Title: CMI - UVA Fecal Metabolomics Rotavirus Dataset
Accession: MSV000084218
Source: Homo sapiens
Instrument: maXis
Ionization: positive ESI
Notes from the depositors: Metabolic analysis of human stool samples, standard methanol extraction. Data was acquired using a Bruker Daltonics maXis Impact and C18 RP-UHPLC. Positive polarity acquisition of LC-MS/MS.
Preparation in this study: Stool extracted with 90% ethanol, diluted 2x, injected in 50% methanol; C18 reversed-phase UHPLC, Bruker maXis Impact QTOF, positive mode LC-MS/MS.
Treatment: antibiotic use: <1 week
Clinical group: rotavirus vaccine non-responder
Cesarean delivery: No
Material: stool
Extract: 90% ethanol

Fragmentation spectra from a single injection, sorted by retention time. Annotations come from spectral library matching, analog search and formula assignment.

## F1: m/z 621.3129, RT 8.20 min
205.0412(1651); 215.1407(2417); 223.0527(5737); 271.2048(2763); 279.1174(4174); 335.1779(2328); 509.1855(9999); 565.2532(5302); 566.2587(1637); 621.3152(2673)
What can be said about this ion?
Ion C33H51O7P2+, likely [M+H]+ of C33H50O7P2; structure open. Confidence 0.90.
Peaks:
- 223.0527: C11H12O3P+
- 509.1855: C25H35O7P2+
- 565.2532: C29H43O7P2+
- 621.3152: C33H51O7P2+ (precursor)
Candidates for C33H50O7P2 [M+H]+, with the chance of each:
- CC(C)(C)c1ccc(OP2OCC3(CO2)COP(=O)(Oc2ccc(C(C)(C)C)cc2C(C)(C)C)OC3)c(C(C)(C)C)c1 (0.10)
- something else (0.90)

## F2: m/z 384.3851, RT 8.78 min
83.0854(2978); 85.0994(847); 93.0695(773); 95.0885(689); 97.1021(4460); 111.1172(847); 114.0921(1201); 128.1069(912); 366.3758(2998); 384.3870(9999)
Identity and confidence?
The ion is C24H50NO2+. Confidence 0.98.
Peaks:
- 83.0854: C6H11+
- 93.0695: C7H9+
- 97.1021: C7H13+
- 111.1172: C8H15+
- 114.0921: C6H12NO+
- 128.1069: C7H14NO+
- 366.3758: C24H48NO+
- 384.3870: C24H50NO2+ (precursor)

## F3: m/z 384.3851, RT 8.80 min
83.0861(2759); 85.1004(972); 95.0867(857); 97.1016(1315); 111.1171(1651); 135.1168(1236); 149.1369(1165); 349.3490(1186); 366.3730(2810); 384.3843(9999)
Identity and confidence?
The ion is C24H50NO2+. Confidence 0.95.
Peaks:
- 83.0861: C6H11+
- 95.0867: C7H11+
- 97.1016: C7H13+
- 111.1171: C8H15+
- 135.1168: C10H15+
- 349.3490: C24H45O+
- 366.3730: C24H48NO+
- 384.3843: C24H50NO2+ (precursor)

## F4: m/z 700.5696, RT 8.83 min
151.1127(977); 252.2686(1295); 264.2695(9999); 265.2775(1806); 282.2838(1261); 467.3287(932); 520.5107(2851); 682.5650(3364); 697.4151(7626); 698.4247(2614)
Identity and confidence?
No confident match or formula.

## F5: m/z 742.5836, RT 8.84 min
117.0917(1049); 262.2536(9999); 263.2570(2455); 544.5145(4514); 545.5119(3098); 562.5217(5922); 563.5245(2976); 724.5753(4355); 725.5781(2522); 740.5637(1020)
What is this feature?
Ion C42H80NO9+, likely [M+H]+ of C42H79NO9; structure open. Likely class: Sphingolipids. Confidence 0.96.
Peaks:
- 117.0917: C6H13O2+
- 262.2536: C18H32N+
- 544.5145: C36H66NO2+
- 545.5119: C40H65+
- 562.5217: C36H68NO3+
- 563.5245: C40H67O+
- 724.5753: C42H78NO8+

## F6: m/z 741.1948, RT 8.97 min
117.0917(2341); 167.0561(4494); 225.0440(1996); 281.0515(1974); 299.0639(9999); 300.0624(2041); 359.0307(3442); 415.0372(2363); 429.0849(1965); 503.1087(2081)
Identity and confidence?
Unknown.

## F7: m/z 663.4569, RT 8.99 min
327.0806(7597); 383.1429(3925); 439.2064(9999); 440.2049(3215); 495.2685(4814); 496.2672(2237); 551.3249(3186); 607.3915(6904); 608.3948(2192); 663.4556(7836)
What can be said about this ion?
Formula C42H63O4P, ion [M+H]+. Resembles Tris(2,4-di-tert-butylphenyl)phosphate (CC(C)(C)c1ccc(OP(=O)(Oc2ccc(C(C)(C)C)cc2C(C)(C)C)Oc2ccc(C(C)(C)C)cc2C(C)(C)C)c(C(C)(C)C)c1) but not peak for peak; possibly an isomer.
Peaks:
- 383.1429: C22H24O4P+
- 439.2064: C26H32O4P+
- 495.2685: C30H40O4P+
- 607.3915: C38H56O4P+
- 663.4556: C42H64O4P+ (precursor)

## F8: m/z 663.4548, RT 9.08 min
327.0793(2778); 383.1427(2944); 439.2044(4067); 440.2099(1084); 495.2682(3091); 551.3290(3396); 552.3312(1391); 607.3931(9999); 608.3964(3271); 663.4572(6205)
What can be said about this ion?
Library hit: Tris(2,4-di-tert-butylphenyl)phosphate; C42H63O4P; [M+H]+; CC(C)(C)c1ccc(OP(=O)(Oc2ccc(C(C)(C)C)cc2C(C)(C)C)Oc2ccc(C(C)(C)C)cc2C(C)(C)C)c(C(C)(C)C)c1.
Peaks:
- 327.0793: C18H16O4P+
- 383.1427: C22H24O4P+
- 439.2044: C26H32O4P+
- 495.2682: C30H40O4P+
- 551.3290: C34H48O4P+
- 607.3931: C38H56O4P+
- 663.4572: C42H64O4P+ (precursor)

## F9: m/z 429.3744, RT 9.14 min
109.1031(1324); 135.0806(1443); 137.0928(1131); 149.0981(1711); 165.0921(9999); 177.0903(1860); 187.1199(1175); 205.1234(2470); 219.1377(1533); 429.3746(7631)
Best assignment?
The ion is C29H49O2+. Confidence 0.99.
Peaks:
- 135.0806: C9H11O+
- 165.0921: C10H13O2+
- 205.1234: C13H17O2+
- 219.1377: C14H19O2+
- 429.3746: C29H49O2+ (precursor)

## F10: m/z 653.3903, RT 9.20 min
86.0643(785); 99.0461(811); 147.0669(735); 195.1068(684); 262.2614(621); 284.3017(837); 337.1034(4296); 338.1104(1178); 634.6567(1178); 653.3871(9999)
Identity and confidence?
No confident match or formula.

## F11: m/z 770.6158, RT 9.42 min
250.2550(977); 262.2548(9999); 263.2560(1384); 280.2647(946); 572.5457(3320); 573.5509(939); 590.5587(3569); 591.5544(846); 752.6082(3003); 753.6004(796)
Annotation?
Ion C44H84NO9+, likely [M+H]+ of C44H83NO9; structure open. Confidence 0.96.
Peaks:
- 250.2550: C17H32N+
- 262.2548: C18H32N+
- 280.2647: C18H34NO+
- 572.5457: C38H70NO2+
- 591.5544: C42H71O+
- 752.6082: C44H82NO8+

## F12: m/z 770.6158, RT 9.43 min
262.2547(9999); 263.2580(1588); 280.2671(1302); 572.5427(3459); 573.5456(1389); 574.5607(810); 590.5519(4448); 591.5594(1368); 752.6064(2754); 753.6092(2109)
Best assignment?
Lipid HexCer 38:2;O3 (C44H83NO9, [M+H]+); chains and positions are not fixed. Confidence 0.97.
Peaks:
- 262.2547: C18H32N+
- 572.5427: C38H70NO2+
- 574.5607: C38H72NO2+
- 590.5519: C38H72NO3+
- 752.6064: C44H82NO8+

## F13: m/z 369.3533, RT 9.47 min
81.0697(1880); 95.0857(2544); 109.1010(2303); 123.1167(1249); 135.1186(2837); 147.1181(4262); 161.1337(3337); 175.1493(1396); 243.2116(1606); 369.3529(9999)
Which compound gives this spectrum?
The ion is C27H45+. Confidence 1.00.
Peaks:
- 81.0697: C6H9+
- 95.0857: C7H11+
- 109.1010: C8H13+
- 123.1167: C9H15+
- 147.1181: C11H15+
- 161.1337: C12H17+
- 175.1493: C13H19+
- 243.2116: C18H27+
- 369.3529: C27H45+ (precursor)

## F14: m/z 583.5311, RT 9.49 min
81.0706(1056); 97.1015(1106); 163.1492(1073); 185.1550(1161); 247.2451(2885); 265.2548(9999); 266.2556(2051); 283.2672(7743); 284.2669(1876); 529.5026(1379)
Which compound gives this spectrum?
Ion C36H71O5+, likely [M+H]+ of C36H70O5; structure open. Confidence 0.95.
Peaks:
- 81.0706: C6H9+
- 97.1015: C7H13+
- 163.1492: C12H19+
- 185.1550: C11H21O2+
- 265.2548: C18H33O+
- 529.5026: C36H65O2+
Candidates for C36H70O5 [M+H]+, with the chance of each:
- 12-(12-hydroxyoctadecanoyloxy)octadecanoic acid, CCCCCCC(O)CCCCCCCCCCC(=O)OC(CCCCCC)CCCCCCCCCCC(=O)O (0.13)
- 12-(7-hydroxyoctadecanoyloxy)octadecanoic acid, CCCCCCCCCCCC(O)CCCCCC(=O)OC(CCCCCC)CCCCCCCCCCC(=O)O (0.06)
- something else (0.81)

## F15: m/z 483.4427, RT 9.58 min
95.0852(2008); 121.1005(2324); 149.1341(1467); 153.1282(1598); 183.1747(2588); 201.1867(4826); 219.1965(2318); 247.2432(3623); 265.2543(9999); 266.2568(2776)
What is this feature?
Ion C30H59O4+, likely [M+H]+ of C30H58O4; structure open. Confidence 0.97.
Peaks:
- 95.0852: C7H11+
- 149.1341: C11H17+
- 153.1282: C10H17O+
- 183.1747: C12H23O+
- 201.1867: C12H25O2+
- 219.1965: C12H27O3+
- 247.2432: C18H31+
- 265.2543: C18H33O+
Candidates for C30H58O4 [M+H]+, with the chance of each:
- 10-dodecanoyloxyoctadecanoic acid, CCCCCCCCCCCC(=O)OC(CCCCCCCC)CCCCCCCCC(=O)O (0.16)
- 12-dodecanoyloxyoctadecanoic acid, CCCCCCCCCCCC(=O)OC(CCCCCC)CCCCCCCCCCC(=O)O (0.08)
- 11-dodecanoyloxyoctadecanoic acid, CCCCCCCCCCCC(=O)OC(CCCCCCC)CCCCCCCCCC(=O)O (0.04)
- FAHFA 30:0, CCCCCCCCCCCC(=O)OC(CCCCCCCCC)CCCCCCCC(=O)O (0.04)
- 13-dodecanoyloxyoctadecanoic acid, CCCCCCCCCCCC(=O)OC(CCCCC)CCCCCCCCCCCC(=O)O (0.03)
- something else (0.65)

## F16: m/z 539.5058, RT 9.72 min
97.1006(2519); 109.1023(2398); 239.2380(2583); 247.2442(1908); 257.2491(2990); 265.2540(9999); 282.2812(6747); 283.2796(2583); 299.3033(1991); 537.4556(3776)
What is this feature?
The ion is C34H67O4+. Confidence 0.99.
Peaks:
- 97.1006: C7H13+
- 109.1023: C8H13+
- 239.2380: C16H31O+
- 247.2442: C18H31+
- 257.2491: C16H33O2+
- 265.2540: C18H33O+

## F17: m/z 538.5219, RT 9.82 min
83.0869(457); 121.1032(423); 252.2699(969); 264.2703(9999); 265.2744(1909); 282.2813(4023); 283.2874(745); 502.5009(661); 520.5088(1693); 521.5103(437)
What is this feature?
Fragments are those of a ceramide. Mass fits Cer 18:1;O2/16:0, C34H67NO3, as [M+H]+. Double-bond positions are not determined.
Peaks:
- 252.2699: C17H34N+
- 264.2703: C18H34N+
- 282.2813: C18H36NO+
- 502.5009: C34H64NO+
- 520.5088: C34H66NO2+

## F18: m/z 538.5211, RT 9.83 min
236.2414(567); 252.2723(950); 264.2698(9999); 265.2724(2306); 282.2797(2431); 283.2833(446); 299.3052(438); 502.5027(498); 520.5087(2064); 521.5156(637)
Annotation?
[M+H]+ of Cer 18:1;O2/16:0, C34H67NO3 (rule-based lipid annotation).
Peaks:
- 264.2698: C18H34N+
- 282.2797: C18H36NO+
- 502.5027: C34H64NO+
- 520.5087: C34H66NO2+

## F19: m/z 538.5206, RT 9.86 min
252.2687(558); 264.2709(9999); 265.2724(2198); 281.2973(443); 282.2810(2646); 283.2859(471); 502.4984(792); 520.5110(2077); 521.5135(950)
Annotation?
[M+H]+ of Cer 18:1;O2/16:0, C34H67NO3 (rule-based lipid annotation).
Peaks:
- 252.2687: C17H34N+
- 264.2709: C18H34N+
- 282.2810: C18H36NO+
- 502.4984: C34H64NO+
- 520.5110: C34H66NO2+

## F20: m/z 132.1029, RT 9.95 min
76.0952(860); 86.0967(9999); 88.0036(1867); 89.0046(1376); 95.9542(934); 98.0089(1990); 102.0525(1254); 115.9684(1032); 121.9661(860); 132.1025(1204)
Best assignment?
Ion C6H14NO2+, likely [M+H]+ of C6H13NO2; structure open. Likely class: Carboxylic acids and derivatives. Confidence 0.96.
Peaks:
- 86.0967: C5H12N+
- 132.1025: C6H14NO2+ (precursor)
Candidates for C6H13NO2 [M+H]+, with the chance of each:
- Leucine, CC(C)CC(N)C(=O)O (0.13)
- Isoleucine, CCC(C)C(N)C(=O)O (0.06)
- Norleucine, CCCCC(N)C(=O)O (0.04)
- something else (0.77)
